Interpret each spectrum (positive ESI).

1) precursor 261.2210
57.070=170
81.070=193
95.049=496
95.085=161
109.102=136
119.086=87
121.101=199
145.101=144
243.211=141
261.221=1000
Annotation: The ion is C18H29O+. Estimated probability 1.00. Retention 2.6 min.
Fragment ions: 57.070 = C4H9+ | 81.070 = C6H9+ | 95.049 = C6H7O+ | 95.085 = C7H11+ | 109.102 = C8H13+ | 119.086 = C9H11+ | 121.101 = C9H13+ | 145.101 = C11H13+ | 243.211 = C18H27+ | 261.221 = C18H29O+ precursor

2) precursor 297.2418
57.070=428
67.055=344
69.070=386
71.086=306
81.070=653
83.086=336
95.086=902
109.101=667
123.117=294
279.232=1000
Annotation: The ion is C18H33O3+. Estimated probability 1.00. Retention 2.6 min.
Fragment ions: 57.070 = C4H9+ | 67.055 = C5H7+ | 69.070 = C5H9+ | 71.086 = C5H11+ | 81.070 = C6H9+ | 83.086 = C6H11+ | 95.086 = C7H11+ | 109.101 = C8H13+ | 123.117 = C9H15+ | 279.232 = C18H31O2+

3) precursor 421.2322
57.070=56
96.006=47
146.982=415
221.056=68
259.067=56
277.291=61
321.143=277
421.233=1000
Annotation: C18H39NaO7P+; most likely C18H39O7P as [M+Na]+. No structure assigned. Estimated probability 0.97. Retention 2.6 min.
Fragment ions: 57.070 = C4H9+ | 146.982 = C2H5NaO4P+ | 221.056 = C6H15NaO5P+ | 321.143 = C12H27NaO6P+ | 421.233 = C18H39NaO7P+ precursor

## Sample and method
MS platform: Q Exactive
Study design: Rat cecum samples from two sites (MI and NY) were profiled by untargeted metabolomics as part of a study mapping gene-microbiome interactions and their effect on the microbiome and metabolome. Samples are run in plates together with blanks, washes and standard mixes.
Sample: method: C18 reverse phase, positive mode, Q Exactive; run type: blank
Dataset: CMI - SEED - Cecum Metabolomics
MassIVE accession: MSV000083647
